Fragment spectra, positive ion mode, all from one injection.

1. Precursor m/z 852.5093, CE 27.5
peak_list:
  67.0549: 36  # C5H7+
  69.0706: 23  # C5H9+
  79.0548: 48  # C6H7+
  81.0704: 100  # C6H9+
  91.0546: 34  # C7H7+
  93.0703: 33  # C7H9+
  95.0859: 29  # C7H11+
  105.0702: 39  # C8H9+
  107.0858: 20  # C8H11+
  109.0650: 38  # C7H9O+
  119.0855: 28  # C9H11+
  133.1010: 26  # C10H13+
  275.2006: 49  # C18H27O2+
  289.1797: 22  # C18H25O3+
  349.2366: 26  # C21H33O4+
  363.2163: 38  # C21H31O5+
  637.4097: 48
  655.4201: 73  # C39H59O8+
Call: Ion C45H74NO14+, likely [M+NH4]+ of C45H70O14; structure open. (p = 0.95).

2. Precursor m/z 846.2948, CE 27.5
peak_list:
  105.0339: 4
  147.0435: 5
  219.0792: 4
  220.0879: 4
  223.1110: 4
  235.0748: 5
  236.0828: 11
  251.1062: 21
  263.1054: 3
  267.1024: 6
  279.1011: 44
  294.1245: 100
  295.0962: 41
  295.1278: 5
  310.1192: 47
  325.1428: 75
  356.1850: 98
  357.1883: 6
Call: Not annotated.

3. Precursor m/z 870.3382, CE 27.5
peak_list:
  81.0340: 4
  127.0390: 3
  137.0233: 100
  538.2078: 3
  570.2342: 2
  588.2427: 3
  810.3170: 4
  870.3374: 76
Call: Not annotated.

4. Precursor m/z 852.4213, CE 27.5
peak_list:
  67.0549: 14  # C5H7+
  79.0548: 20  # C6H7+
  81.0341: 35  # C5H5O+
  81.0704: 17  # C6H9+
  83.0861: 14  # C6H11+
  85.0289: 21  # C4H5O2+
  91.0547: 18  # C7H7+
  93.0703: 18  # C7H9+
  95.0496: 16  # C6H7O+
  105.0702: 13  # C8H9+
  119.0856: 12  # C9H11+
  163.1116: 14  # C11H15O+
  193.1222: 19  # C12H17O2+
  211.1327: 27  # C12H19O3+
  283.1536: 44  # C15H23O5+
  285.1693: 26  # C15H25O5+
  475.2686: 17  # C27H39O7+
  493.2789: 100  # C27H41O8+
Call: Ion C39H66NO19+, likely [M+NH4]+ of C39H62O19; structure open. (p = 0.94).

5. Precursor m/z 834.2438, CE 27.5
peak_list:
  69.0342: 6  # C4H5O+
  70.0658: 67  # C4H8N+
  81.0340: 22  # C5H5O+
  85.0289: 12  # C4H5O2+
  97.0288: 9  # C5H5O2+
  99.0444: 18  # C5H7O2+
  109.0286: 37  # C6H5O2+
  112.0759: 65  # C6H10NO+
  127.0390: 100  # C6H7O3+
  140.0704: 50  # C7H10NO2+
  145.0494: 9  # C6H9O4+
  158.0810: 8  # C7H12NO3+
  169.0493: 8  # C8H9O4+
  187.0598: 16  # C8H11O5+
  229.0704: 25  # C10H13O6+
  247.0810: 11  # C10H15O7+
  284.1123: 11  # C13H18NO6+
  287.0547: 9  # C15H11O6+
Call: Composition C38H44NO20+; not identified further. (p = 0.96).

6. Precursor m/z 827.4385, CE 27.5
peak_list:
  61.0292: 4  # C2H5O2+
  67.0550: 4  # C5H7+
  69.0342: 3  # C4H5O+
  73.0291: 3  # C3H5O2+
  79.0550: 3  # C6H7+
  81.0341: 4  # C5H5O+
  81.0704: 3  # C6H9+
  85.0289: 5  # C4H5O2+
  91.0547: 3  # C7H7+
  93.0704: 2  # C7H9+
  97.0288: 4  # C5H5O2+
  243.0835: 5  # C9H16NaO6+
  283.1508: 3  # C13H24NaO5+
  349.2004: 3
  501.2301: 14  # C22H38NaO11+
  567.2762: 8  # C27H44NaO11+
  737.3791: 3
  827.4382: 100  # C40H68NaO16+ precursor
Call: Ion C40H68NaO16+, likely [M+Na]+ of C40H68O16; structure open. (p = 0.92).

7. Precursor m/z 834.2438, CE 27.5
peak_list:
  69.0342: 4
  70.0658: 100  # C4H8N+
  81.0341: 7  # C5H5O+
  81.0705: 3
  85.0289: 3
  95.0860: 4
  97.0288: 6  # C5H5O2+
  99.0443: 2
  109.0286: 14  # C6H5O2+
  112.0758: 89  # C6H10NO+
  127.0389: 8  # C6H7O3+
  140.0704: 60  # C7H10NO2+
  158.0810: 10  # C7H12NO3+
  187.0601: 3
  266.1019: 3
  284.1126: 12  # C13H18NO6+
  287.0544: 31  # C15H11O6+
  329.0647: 3
Call: Composition C38H44NO20+; not identified further. Class: Flavonoids. (p = 0.96).

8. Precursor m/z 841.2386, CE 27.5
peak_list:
  69.0342: 4  # C4H5O+
  81.0340: 8  # C5H5O+
  85.0289: 6  # C4H5O2+
  97.0288: 11  # C5H5O2+
  99.0444: 3  # C5H7O2+
  109.0286: 16  # C6H5O2+
  121.0285: 2  # C7H5O2+
  127.0390: 14  # C6H7O3+
  153.0180: 3  # C7H5O4+
  157.0496: 2
  187.0599: 7
  287.0544: 100  # C15H11O6+
  288.0579: 3
  433.1126: 5
Call: Level 3: related to the [M+H]+ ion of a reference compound, CC(=O)OCC1OC(Oc2c(-c3ccc(O)cc3)oc3cc(OC4OC(CO)C(O)C(O)C4O)cc(O)c3c2=O)C(OC2OC(C)C(O)C(O)C2O)C(O)C1O, with +C2H2O (+42.0106 Da). That gives C37H44O22 ([M+H]+). Treat the relationship as a lead only.

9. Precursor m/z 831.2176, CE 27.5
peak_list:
  69.0342: 5  # C4H5O+
  81.0341: 4  # C5H5O+
  85.0289: 17  # C4H5O2+
  97.0288: 9  # C5H5O2+
  109.0286: 4  # C6H5O2+
  127.0390: 5  # C6H7O3+
  137.0232: 3  # C7H5O3+
  145.0493: 2  # C6H9O4+
  153.0181: 3  # C7H5O4+
  165.0182: 2  # C8H5O4+
  187.0599: 2  # C8H11O5+
  205.0703: 3  # C8H13O6+
  229.0492: 3  # C13H9O4+
  257.0438: 3  # C14H9O5+
  303.0493: 100  # C15H11O7+
  304.0529: 4
  465.1024: 14  # C21H21O12+
Call: Level 3: related to the [M+H]+ ion of Quercetin 3-sophorotrioside, O=c1c(OC2OC(CO)C(O)C(O)C2OC2OC(CO)C(O)C(O)C2OC2OC(CO)C(O)C(O)C2O)c(-c2ccc(O)c(O)c2)oc2cc(O)cc(O)c12, with +C2H2O (+42.0106 Da). Likely C35H42O23, observed as [M+H]+. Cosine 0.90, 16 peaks.

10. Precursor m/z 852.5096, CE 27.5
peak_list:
  67.0550: 51  # C5H7+
  79.0548: 70  # C6H7+
  81.0704: 100  # C6H9+
  91.0547: 53  # C7H7+
  93.0703: 54  # C7H9+
  95.0495: 59  # C6H7O+
  105.0702: 43  # C8H9+
  107.0858: 40  # C8H11+
  109.0650: 37  # C7H9O+
  119.0856: 40  # C9H11+
  133.1011: 31  # C10H13+
  135.0805: 31  # C9H11O+
  275.2001: 49  # C18H27O2+
  289.1794: 58  # C18H25O3+
  363.2159: 97  # C21H31O5+
  367.2473: 43  # C21H35O5+
  637.4096: 67
  655.4191: 96  # C39H59O8+
Call: Ion C45H74NO14+, likely [M+NH4]+ of C45H70O14; structure open. (p = 0.94).

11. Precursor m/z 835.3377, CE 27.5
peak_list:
  122.0601: 7  # C7H8NO+
  136.0757: 7  # C8H10NO+
  144.0443: 7  # C9H6NO+
  166.0861: 7  # C9H12NO2+
  172.0391: 48  # C10H6NO2+
  190.0497: 11  # C10H8NO3+
  204.0653: 85  # C11H10NO3+
  241.0972: 6  # C14H13N2O2+
  242.1046: 11  # C14H14N2O2+•
  243.1119: 6
  256.1200: 9
  257.1282: 11  # C15H17N2O2+
  284.1150: 5
  317.1491: 100  # C17H21N2O4+
  325.1178: 12  # C18H17N2O4+
  357.1438: 24  # C19H21N2O5+
  487.1701: 8  # C24H27N2O9+
  641.2593: 12
Call: Ion C42H51N4O14+, likely [M+H]+ of C42H50N4O14; structure open. Class: Tetrapyrroles and derivatives. (p = 0.91).

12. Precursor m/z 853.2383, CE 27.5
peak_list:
  69.0342: 14  # C4H5O+
  97.0288: 100  # C5H5O2+
  139.0388: 30  # C7H7O3+
  157.0494: 13  # C7H9O4+
  199.0601: 4  # C9H11O5+
  287.0544: 5  # C15H11O6+
Call: Composition C38H45O22+; not identified further. Class: Flavonoids. (p = 0.96).

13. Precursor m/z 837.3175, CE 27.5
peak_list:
  108.0810: 11  # C7H10N+
  110.0966: 13  # C7H12N+
  120.0807: 10  # C8H10N+
  122.0600: 13  # C7H8NO+
  136.0755: 12  # C8H10NO+
  138.0912: 14  # C8H12NO+
  166.0860: 18  # C9H12NO2+
  249.1019: 21  # C16H13N2O+
  277.0969: 12  # C17H13N2O2+
  309.1229: 9  # C18H17N2O3+
  454.1389: 30  # C26H20N3O5+
  472.1497: 47  # C26H22N3O6+
  474.1653: 10  # C26H24N3O6+
  492.1755: 32  # C26H26N3O7+
  504.1752: 16  # C27H26N3O7+
  625.2278: 26
  639.2425: 19
  657.2538: 100
Call: Ion C41H49N4O15+, likely [M+H]+ of C41H48N4O15; structure open. Class: Tetrapyrroles and derivatives. (p = 0.96).

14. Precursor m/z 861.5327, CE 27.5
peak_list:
  61.0292: 4  # C2H5O2+
  67.0550: 5  # C5H7+
  69.0343: 3  # C4H5O+
  73.0291: 5  # C3H5O2+
  79.0548: 4  # C6H7+
  81.0704: 7  # C6H9+
  85.0290: 5  # C4H5O2+
  91.0394: 3  # C3H7O3+
  91.0547: 3  # C7H7+
  93.0704: 4  # C7H9+
  95.0861: 4  # C7H11+
  97.0288: 4  # C5H5O2+
  101.0240: 2  # C4H5O3+
  243.0844: 4  # C9H16NaO6+
  365.2291: 6  # C19H34NaO5+
  519.2909: 6
  583.3082: 4  # C28H48NaO11+
  861.5327: 100  # C46H78NaO13+ precursor
Call: Ion C46H78NaO13+, likely [M+Na]+ of C46H78O13; structure open. (p = 0.93).

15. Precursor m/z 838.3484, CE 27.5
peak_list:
  65.0393: 4  # C5H5+
  111.0443: 3
  121.0285: 100  # C7H5O2+
  778.3254: 3
  838.3474: 47  # C40H56NO18+ precursor
Call: Composition C40H56NO18+; not identified further. (p = 0.94).

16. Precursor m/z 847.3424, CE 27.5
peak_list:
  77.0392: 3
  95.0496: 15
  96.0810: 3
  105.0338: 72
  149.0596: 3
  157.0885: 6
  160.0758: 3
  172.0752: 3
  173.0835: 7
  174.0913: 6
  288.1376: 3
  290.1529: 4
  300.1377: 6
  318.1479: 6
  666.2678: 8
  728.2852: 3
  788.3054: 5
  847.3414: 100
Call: No confident match or formula.

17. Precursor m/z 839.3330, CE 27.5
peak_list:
  108.0810: 10  # C7H10N+
  166.0861: 13  # C9H12NO2+
  172.0390: 25  # C10H6NO2+
  190.0496: 16  # C10H8NO3+
  204.0653: 41  # C11H10NO3+
  243.1123: 10  # C14H15N2O2+
  285.1231: 13  # C16H17N2O3+
  303.1337: 21  # C16H19N2O4+
  325.1176: 19  # C18H17N2O4+
  357.1443: 19  # C19H21N2O5+
  386.1491: 9  # C23H20N3O3+
  415.1522: 20  # C21H23N2O7+
  432.1555: 13  # C24H22N3O5+
  474.1647: 23  # C26H24N3O6+
  506.1913: 10  # C27H28N3O7+
  627.2436: 100
  659.2691: 24
  789.2967: 20  # C40H45N4O13+
Call: Ion C41H51N4O15+, likely [M+H]+ of C41H50N4O15; structure open. Class: Tetrapyrroles and derivatives. (p = 0.99).
Chance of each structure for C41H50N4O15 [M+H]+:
Ep-PxB-2, COC(=O)C1C(=O)c2c([nH]c(Cc3[nH]c(C=O)c(C)c3CCOC3OC(CO)C(O)C(O)C3O)c2C)C1c1[nH]c(C=C2NC(=O)C(C(O)CO)=C2C)c(C)c1CCC(=O)O, p=25%
not listed, p=75%

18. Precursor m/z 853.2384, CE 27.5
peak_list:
  69.0342: 14  # C4H5O+
  97.0288: 100  # C5H5O2+
  139.0388: 29  # C7H7O3+
  157.0495: 12  # C7H9O4+
  199.0599: 4  # C9H11O5+
  287.0544: 4
Call: Composition C38H45O22+; not identified further. (p = 0.96).

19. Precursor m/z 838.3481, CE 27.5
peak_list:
  65.0393: 5  # C5H5+
  91.0546: 3
  94.0656: 3
  108.0812: 2
  111.0442: 3
  121.0286: 100  # C7H5O2+
  138.0916: 3
  145.0645: 3
  163.0751: 3
  221.0957: 4
  233.0972: 3
  506.2184: 3
  556.2543: 6  # C30H38NO9+
  700.2946: 4
  718.3076: 3
  760.3169: 3
  778.3254: 10  # C38H52NO16+
  838.3480: 100  # C40H56NO18+ precursor
Call: Composition C40H56NO18+; not identified further. (p = 0.94).

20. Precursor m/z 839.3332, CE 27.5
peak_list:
  136.0757: 11  # C8H10NO+
  166.0863: 17  # C9H12NO2+
  172.0392: 26  # C10H6NO2+
  190.0496: 22  # C10H8NO3+
  204.0654: 50  # C11H10NO3+
  243.1126: 12  # C14H15N2O2+
  285.1231: 19  # C16H17N2O3+
  303.1339: 25  # C16H19N2O4+
  325.1176: 23  # C18H17N2O4+
  357.1438: 22  # C19H21N2O5+
  414.1445: 11  # C24H20N3O4+
  415.1519: 24  # C21H23N2O7+
  432.1548: 14  # C24H22N3O5+
  474.1651: 24  # C26H24N3O6+
  506.1916: 10  # C27H28N3O7+
  627.2438: 100
  659.2701: 25
  789.2963: 20  # C40H45N4O13+
Call: Ion C41H51N4O15+, likely [M+H]+ of C41H50N4O15; structure open. Class: Tetrapyrroles and derivatives. (p = 0.99).
Chance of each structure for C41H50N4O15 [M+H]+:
Ep-PxB-2, COC(=O)C1C(=O)c2c([nH]c(Cc3[nH]c(C=O)c(C)c3CCOC3OC(CO)C(O)C(O)C3O)c2C)C1c1[nH]c(C=C2NC(=O)C(C(O)CO)=C2C)c(C)c1CCC(=O)O, p=25%
not listed, p=75%

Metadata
Organism listed for the study: Aconitum carmichaelii
Mass spectrometer: Q Exactive
Data set: Reference metabolome of Aconitum carmichaelii, several tissues, redundant spectra removed
